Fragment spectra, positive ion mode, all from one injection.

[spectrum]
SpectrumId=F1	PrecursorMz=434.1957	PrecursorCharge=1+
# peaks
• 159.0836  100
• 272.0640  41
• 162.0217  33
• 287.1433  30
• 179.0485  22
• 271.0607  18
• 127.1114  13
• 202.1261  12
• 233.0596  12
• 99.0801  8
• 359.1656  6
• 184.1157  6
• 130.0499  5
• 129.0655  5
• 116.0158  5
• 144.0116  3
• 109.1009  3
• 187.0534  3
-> Likely formula C18H31N3O7S ([M+H]+, ion C18H32N3O7S+). Class: Carboxylic acids and derivatives. Confidence 0.95. tR 9.8 min.
Peak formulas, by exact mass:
- 99.0801: C6H11O+
- 116.0158: C4H6NOS+
- 127.1114: C8H15O+
- 129.0655: C5H9N2O2+
- 130.0499: C5H8NO3+
- 159.0836: C8H15OS+
- 162.0217: C5H8NO3S+
- 184.1157: C10H18NS+
- 202.1261: C10H20NOS+
- 233.0596: C16H9O2+
- 271.0607: C10H13N3O4S+•
- 287.1433: C16H21N3S+•
Possible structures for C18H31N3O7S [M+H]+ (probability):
- CCCCCC(=O)CCSCC(NC(=O)CCC(N)C(=O)O)C(=O)NCC(=O)O (in silico), p=21%
- none of these, p=79%

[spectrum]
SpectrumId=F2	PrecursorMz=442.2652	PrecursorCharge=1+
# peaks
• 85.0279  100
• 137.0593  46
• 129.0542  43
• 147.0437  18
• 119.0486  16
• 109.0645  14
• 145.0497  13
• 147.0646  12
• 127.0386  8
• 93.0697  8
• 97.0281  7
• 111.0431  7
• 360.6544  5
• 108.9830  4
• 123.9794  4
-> Likely formula C19H36O10 ([M+NH4]+, ion C19H40NO10+). Class: Fatty Acyls. Confidence 0.94. tR 9.8 min.
Peak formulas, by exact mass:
- 85.0279: C4H5O2+
- 93.0697: C7H9+
- 97.0281: C5H5O2+
- 109.0645: C7H9O+
- 111.0431: C6H7O2+
- 119.0486: C8H7O+
- 127.0386: C6H7O3+
- 129.0542: C6H9O3+
- 137.0593: C8H9O2+
- 145.0497: C6H9O4+
- 147.0437: C9H7O2+
- 147.0646: C6H11O4+

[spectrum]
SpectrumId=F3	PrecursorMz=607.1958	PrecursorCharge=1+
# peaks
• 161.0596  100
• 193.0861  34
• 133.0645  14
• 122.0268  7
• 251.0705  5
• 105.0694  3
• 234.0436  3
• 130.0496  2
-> No annotation. tR 9.9 min.

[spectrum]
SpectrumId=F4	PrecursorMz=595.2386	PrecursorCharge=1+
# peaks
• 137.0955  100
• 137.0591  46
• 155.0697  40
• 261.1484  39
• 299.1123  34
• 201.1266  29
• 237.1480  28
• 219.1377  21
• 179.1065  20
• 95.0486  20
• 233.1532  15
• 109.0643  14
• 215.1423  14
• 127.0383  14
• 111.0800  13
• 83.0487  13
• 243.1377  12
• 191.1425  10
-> The ion is C29H39O13+. Confidence 0.94. tR 9.9 min.
Peak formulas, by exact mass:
- 83.0487: C5H7O+
- 95.0486: C6H7O+
- 109.0643: C7H9O+
- 111.0800: C7H11O+
- 127.0383: C6H7O3+
- 137.0591: C8H9O2+
- 137.0955: C9H13O+
- 155.0697: C8H11O3+
- 179.1065: C11H15O2+
- 191.1425: C13H19O+
- 201.1266: C14H17O+
- 215.1423: C15H19O+
- 219.1377: C14H19O2+
- 233.1532: C15H21O2+
- 237.1480: C14H21O3+
- 243.1377: C16H19O2+
- 261.1484: C16H21O3+
- 299.1123: C14H19O7+

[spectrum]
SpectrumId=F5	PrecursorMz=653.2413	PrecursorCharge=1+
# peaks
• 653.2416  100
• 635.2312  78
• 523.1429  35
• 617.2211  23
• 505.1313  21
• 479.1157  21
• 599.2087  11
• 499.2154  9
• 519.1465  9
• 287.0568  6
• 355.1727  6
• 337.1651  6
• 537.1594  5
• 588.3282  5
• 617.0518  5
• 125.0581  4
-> Best formula C30H35F3N4O9 as [M+H]+; not identified further. tR 9.9 min.
Peak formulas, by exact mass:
- 355.1727: C17H22F3N4O+
- 479.1157: C21H18F3N4O6+ loss of C9H18O3
- 499.2154: C23H30F3N4O5+ loss of C7H6O4
- 505.1313: C23H20F3N4O6+ loss of C7H16O3
- 599.2087: C30H30F3N4O6+ loss of 3 H2O
- 617.2211: C30H32F3N4O7+ loss of 2 H2O
- 635.2312: C30H34F3N4O8+ loss of H2O
- 653.2416: C30H36F3N4O9+ (precursor)

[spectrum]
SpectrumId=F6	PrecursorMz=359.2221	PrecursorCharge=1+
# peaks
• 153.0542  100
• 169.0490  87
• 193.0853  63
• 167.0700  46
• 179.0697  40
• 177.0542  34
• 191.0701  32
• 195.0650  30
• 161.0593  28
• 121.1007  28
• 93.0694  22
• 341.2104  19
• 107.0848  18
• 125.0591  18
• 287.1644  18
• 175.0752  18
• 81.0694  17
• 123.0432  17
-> The ion is C22H31O4+. Confidence 1.00. tR 9.9 min.
Peak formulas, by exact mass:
- 81.0694: C6H9+
- 93.0694: C7H9+
- 107.0848: C8H11+
- 121.1007: C9H13+
- 123.0432: C7H7O2+
- 125.0591: C7H9O2+
- 153.0542: C8H9O3+
- 161.0593: C10H9O2+ loss of C12H22O2
- 167.0700: C9H11O3+ loss of C13H20O
- 169.0490: C8H9O4+ loss of C14H22
- 175.0752: C11H11O2+ loss of C11H20O2
- 177.0542: C10H9O3+ loss of C12H22O
- 179.0697: C10H11O3+ loss of C12H20O
- 191.0701: C11H11O3+ loss of C11H20O
- 193.0853: C11H13O3+ loss of C11H18O
- 195.0650: C10H11O4+ loss of C12H20
- 341.2104: C22H29O3+ loss of H2O

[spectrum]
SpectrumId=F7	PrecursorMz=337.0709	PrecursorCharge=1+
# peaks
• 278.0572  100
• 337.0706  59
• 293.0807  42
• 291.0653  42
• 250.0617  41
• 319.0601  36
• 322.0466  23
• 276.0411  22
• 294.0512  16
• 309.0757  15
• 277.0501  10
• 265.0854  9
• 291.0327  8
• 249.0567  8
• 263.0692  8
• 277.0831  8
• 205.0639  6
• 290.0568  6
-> Likely formula C19H12O6 ([M+H]+, ion C19H13O6+). Confidence 0.91. tR 9.9 min.
Peak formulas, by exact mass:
- 205.0639: C15H9O+ loss of C4H4O5
- 250.0617: C16H10O3+•
- 263.0692: C17H11O3+ loss of C2H2O3
- 265.0854: C17H13O3+ loss of C2O3
- 278.0572: C17H10O4+•
- 293.0807: C18H13O4+ loss of CO2
- 294.0512: C17H10O5+•
- 322.0466: C18H10O6+•
- 337.0706: C19H13O6+ (precursor)
Possible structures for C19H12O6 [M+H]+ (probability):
- 4-(4-methoxy-7-oxofuro[3,2-g]chromen-9-yl)benzoic acid, COc1c2ccoc2c(-c2ccc(C(=O)O)cc2)c2oc(=O)ccc12, p=11%
- 4-(9-methoxy-7-oxofuro[3,2-g]chromen-3-yl)benzoic acid, COc1c2oc(=O)ccc2cc2c(-c3ccc(C(=O)O)cc3)coc12, p=9%
- COc1cc(C(=O)O)cc2c(=O)oc3c4cccc(O)c4ccc3c12 (in silico), p=5%
- none of these, p=75%

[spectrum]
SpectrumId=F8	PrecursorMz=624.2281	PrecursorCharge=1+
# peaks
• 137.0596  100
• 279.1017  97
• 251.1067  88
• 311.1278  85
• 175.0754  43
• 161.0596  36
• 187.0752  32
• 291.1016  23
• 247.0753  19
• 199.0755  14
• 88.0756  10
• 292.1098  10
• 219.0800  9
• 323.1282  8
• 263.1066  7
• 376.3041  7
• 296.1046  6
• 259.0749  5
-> Likely formula C29H34O14 ([M+NH4]+, ion C29H38NO14+). Class: 2-arylbenzofuran flavonoids. Confidence 0.91. tR 9.9 min.
Peak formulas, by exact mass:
- 137.0596: C8H9O2+
- 161.0596: C10H9O2+
- 175.0754: C11H11O2+
- 187.0752: C12H11O2+
- 199.0755: C13H11O2+
- 219.0800: C16H11O+
- 247.0753: C17H11O2+
- 251.1067: C17H15O2+
- 259.0749: C18H11O2+
- 263.1066: C18H15O2+
Possible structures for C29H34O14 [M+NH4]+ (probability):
- COc1cc(C2Oc3c(OC)cc(C=CCOC4OC(COC(=O)CC(=O)O)C(O)C(O)C4O)cc3C2CO)ccc1O (in silico), p=10%
- none of these, p=90%

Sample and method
Source: Sorghum bicolor
Acquired on: Orbitrap Fusion
Preparation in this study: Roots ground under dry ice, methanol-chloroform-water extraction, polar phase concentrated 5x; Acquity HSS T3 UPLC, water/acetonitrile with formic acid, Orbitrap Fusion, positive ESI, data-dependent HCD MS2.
This injection: strain: accession PI29; method: HSS T3 reversed-phase LC, positive ESI, Orbitrap Fusion; material: root
Title: Sorghum Root Metabolomics
